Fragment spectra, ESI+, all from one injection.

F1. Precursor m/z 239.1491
[59.050,243][C3H7O+] [83.049,187][C5H7O+] [87.045,113][C4H7O2+] [89.060,999][C4H9O2+] [103.039,175][C4H7O3+] [103.076,949][C5H11O2+]
[111.045,41][C6H7O2+] [133.086,397][C6H13O3+] [165.112,133][C7H17O4+] [177.113,63][C8H17O4+] [195.123,125][C8H19O5+] [223.119,91][C9H19O6+]
Result: C10H23O6+; most likely C10H22O6 as [M+H]+. No structure assigned. It comes off at 84 s.
Ranked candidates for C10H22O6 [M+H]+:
- pentaethylene glycol, OCCOCCOCCOCCOCCO (0.20)
- COCCOCCOCCOCCOCO (in silico) (0.03)
- other (0.77)

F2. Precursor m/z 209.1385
[59.050,322][C3H7O+] [89.060,999][C4H9O2+] [103.075,123][C5H11O2+] [107.070,52][C4H11O3+] [133.086,240][C6H13O3+] [151.097,80][C6H15O4+]
Result: C9H21O5+; most likely C9H20O5 as [M+H]+. No structure assigned. It comes off at 59 s.
Ranked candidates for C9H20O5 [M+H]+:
- 2-[2-[2-(2-hydroxyethoxy)ethoxy]ethoxy]propan-1-ol, CC(CO)OCCOCCOCCO (in silico) (0.16)
- COCCOCCOCCOCCO (0.06)
- other (0.78)

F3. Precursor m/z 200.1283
[57.070,115][C4H9+] [59.050,46][C3H7O+] [95.086,47][C7H11+] [121.101,70][C9H13+] [123.081,45][C8H11O+] [124.076,180][C7H10NO+]
[126.055,999][C6H8NO2+] [182.118,474][C10H16NO2+] [200.128,61][C10H18NO3+ (precursor)]
Result: C10H18NO3+; most likely C10H17NO3 as [M+H]+. No structure assigned. It comes off at 94 s.

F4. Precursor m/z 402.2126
[81.070,69][C6H9+] [123.117,290][C9H15+] [145.050,238][C6H9O4+] [162.076,68][C6H12NO4+] [202.108,999][C9H16NO4+] [402.213,415][C19H32NO8+ (precursor)]
Result: C19H32NO8+; most likely C19H31NO8 as [M+H]+. No structure assigned. It comes off at 83 s.
Ranked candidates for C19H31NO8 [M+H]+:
- CC1(C)CC(OC(=O)CCC(=O)O)CC(C)(C)N1CCOC(=O)CCC(=O)O (in silico) (0.22)
- other (0.78)

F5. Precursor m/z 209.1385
[59.050,254][C3H7O+] [84.960,60] [87.044,65][C4H7O2+] [89.060,999][C4H9O2+] [103.075,58][C5H11O2+] [107.070,90][C4H11O3+]
[133.086,217][C6H13O3+] [151.097,234][C6H15O4+]
Result: C9H21O5+; most likely C9H20O5 as [M+H]+. No structure assigned. It comes off at 48 s.
Ranked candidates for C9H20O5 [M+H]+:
- 2-[2-[2-(2-hydroxyethoxy)ethoxy]ethoxy]propan-1-ol, CC(CO)OCCOCCOCCO (in silico) (0.16)
- COCCOCCOCCOCCO (0.06)
- other (0.78)

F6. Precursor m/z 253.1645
[59.050,170][C3H7O+] [87.044,51][C4H7O2+] [89.060,999][C4H9O2+] [103.075,60][C5H11O2+] [133.086,287][C6H13O3+] [151.097,57][C6H15O4+]
[177.113,45][C8H17O4+]
Result: Composition C11H25O6+; not identified further. It comes off at 89 s.

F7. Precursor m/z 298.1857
[84.960,62] [87.044,273][C4H7O2+] [89.060,478][C4H9O2+] [103.039,711][C4H7O3+] [103.076,50][C5H11O2+] [107.070,41][C4H11O3+]
[115.056,45] [121.086,240][C5H13O3+] [131.070,210][C6H11O3+] [133.086,517][C6H13O3+] [136.062,531] [147.065,173][C6H11O4+]
[151.096,42][C6H15O4+] [159.083,76] [207.123,499][C9H19O5+] [217.125,47] [235.118,225][C10H19O6+] [253.128,999][C10H21O7+]
[254.129,48] [298.187,59][C12H28NO7+ (precursor)]
Result: C12H28NO7+; most likely C12H24O7 as [M+NH4]+. No structure assigned. Likely class: Carboxylic acids and derivatives. It comes off at 66 s.
Ranked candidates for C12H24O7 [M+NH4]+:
- CCOC(=O)COCCOCCOCCOCCO (0.48)
- other (0.52)

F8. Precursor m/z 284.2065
[89.060,768][C4H9O2+] [133.086,606][C6H13O3+] [151.097,48][C6H15O4+] [177.112,87] [195.123,53][C8H19O5+] [239.149,999][C10H23O6+]
[240.153,47]
Result: C12H30NO6+; most likely C12H26O6 as [M+NH4]+. No structure assigned. It comes off at 57 s.
Ranked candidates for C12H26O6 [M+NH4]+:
- 3,6,9,12,15-Pentaoxaheptadecan-1-ol, CCOCCOCCOCCOCCOCCO (0.54)
- other (0.46)

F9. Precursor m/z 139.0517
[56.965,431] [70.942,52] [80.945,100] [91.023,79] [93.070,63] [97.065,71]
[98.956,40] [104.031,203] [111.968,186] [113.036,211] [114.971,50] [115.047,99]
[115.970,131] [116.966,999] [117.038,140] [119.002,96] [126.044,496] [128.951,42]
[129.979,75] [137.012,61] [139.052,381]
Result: Not annotated. It comes off at 59 s.

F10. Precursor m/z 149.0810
[59.050,999][C3H7O+] [87.044,45][C4H7O2+] [90.903,65] [107.950,48] [121.966,51] [122.019,112]
[125.961,60] [130.967,60]
Result: C6H13O4+; most likely C6H12O4 as [M+H]+. No structure assigned. It comes off at 39 s.

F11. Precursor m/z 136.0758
[91.054,95][C7H7+] [94.065,140][C6H8N+] [118.065,999][C8H8N+] [119.069,58] [136.076,614][C8H10NO+ (precursor)]
Result: Composition C8H10NO+; not identified further. It comes off at 86 s.

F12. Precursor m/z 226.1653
[59.050,308][C3H7O+] [60.045,42] [82.065,57] [84.960,63] [89.060,999][C4H9O2+] [90.977,85]
[98.060,70] [103.075,153][C5H11O2+] [107.071,73][C4H11O3+] [126.055,623] [133.086,539][C6H13O3+] [151.097,230][C6H15O4+]
[157.974,41] [168.066,251] [185.012,44] [203.023,333] [203.939,64] [204.055,47]
[209.139,412][C9H21O5+] [221.033,147] [221.906,55]
Result: C9H24NO5+; most likely C9H20O5 as [M+NH4]+. No structure assigned. It comes off at 52 s.
Ranked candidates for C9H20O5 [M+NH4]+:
- COCCOCCOCCOCCO (0.45)
- 3-[2-[2-(2-hydroxyethoxy)ethoxy]ethoxy]propan-1-ol, OCCCOCCOCCOCCO (in silico) (0.05)
- 1-[2-[2-(2-hydroxyethoxy)ethoxy]ethoxy]propan-2-ol, CC(O)COCCOCCOCCO (in silico) (0.03)
- other (0.47)

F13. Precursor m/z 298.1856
[59.050,42][C3H7O+] [60.081,223] [61.011,43] [84.960,153] [87.044,547][C4H7O2+] [89.060,803][C4H9O2+]
[103.039,871][C4H7O3+] [107.070,256][C4H11O3+] [114.092,41] [121.086,308][C5H13O3+] [129.054,48][C6H9O3+] [131.070,927][C6H11O3+]
[133.086,508][C6H13O3+] [136.062,723] [147.065,77][C6H11O4+] [149.082,62][C6H13O4+] [151.097,95][C6H15O4+] [175.097,59]
[175.913,48] [207.124,528][C9H19O5+] [235.117,371][C10H19O6+] [253.129,999][C10H21O7+] [298.185,74][C12H28NO7+ (precursor)]
Result: Composition C12H28NO7+; not identified further. It comes off at 55 s.

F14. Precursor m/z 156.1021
[53.940,61] [57.034,78][C3H5O+] [72.937,62] [74.931,253] [93.070,66][C7H9+] [97.065,999][C6H9O+]
[111.081,101][C7H11O+] [113.964,115] [114.092,128][C6H12NO+] [126.956,83] [131.974,46] [133.950,47]
[138.092,75][C8H12NO+] [139.076,175][C8H11O2+] [144.966,65] [156.102,185][C8H14NO2+ (precursor)]
Result: Composition C8H14NO2+; not identified further. It comes off at 67 s.

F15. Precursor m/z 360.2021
[62.061,55][C2H8NO+] [81.070,58][C6H9+] [102.091,999][C5H12NO+] [123.117,206][C9H15+] [360.202,430][C17H30NO7+ (precursor)]
Result: C17H30NO7+; most likely C17H29NO7 as [M+H]+. No structure assigned. It comes off at 70 s.
Ranked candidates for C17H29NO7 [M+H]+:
- CC1(C)CC(OC(=O)CC(CC(=O)O)C(=O)O)CC(C)(C)N1CCO (in silico) (0.13)
- other (0.87)

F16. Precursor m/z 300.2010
[51.037,40] [80.948,72] [84.959,52] [89.060,999][C4H9O2+ (piece *CCOCCO)] [94.976,53] [107.016,53]
[133.086,550][C6H13O3+ (piece *CCOCCOCCO)] [176.178,54] [177.113,125] [271.259,54] [275.748,55] [279.965,50]
[283.176,364][C12H27O7+]
Result: [M+NH4]+ of C12H26O7: Hexaethylene glycol, OCCOCCOCCOCCOCCOCCO. It comes off at 75 s.
Ranked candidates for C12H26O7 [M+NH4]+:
- Hexaethylene glycol, OCCOCCOCCOCCOCCOCCO (0.92)
- other (0.08)

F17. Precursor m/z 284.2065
[89.060,819][C4H9O2+] [133.086,641][C6H13O3+] [151.097,70][C6H15O4+] [177.112,111] [195.123,42][C8H19O5+] [239.149,999][C10H23O6+]
[240.153,41]
Result: C12H30NO6+; most likely C12H26O6 as [M+NH4]+. No structure assigned. Likely class: Organooxygen compounds. It comes off at 46 s.
Ranked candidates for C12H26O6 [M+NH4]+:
- 3,6,9,12,15-Pentaoxaheptadecan-1-ol, CCOCCOCCOCCOCCOCCO (0.54)
- other (0.46)

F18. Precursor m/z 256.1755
[89.060,999][C4H9O2+] [133.086,579][C6H13O3+] [151.097,51] [177.112,92][C8H17O4+] [239.149,548]
Result: Tentative: pentaethylene glycol (C10H22O6, [M+NH4]+), OCCOCCOCCOCCOCCO, or a close isomer. It comes off at 47 s.

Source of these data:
Source given for the study: environmental samples
Acquired on: Q Exactive
Preparation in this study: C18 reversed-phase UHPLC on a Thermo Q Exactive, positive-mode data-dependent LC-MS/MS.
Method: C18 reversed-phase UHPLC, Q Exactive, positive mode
Project: EMP 500 Metabolomics
MassIVE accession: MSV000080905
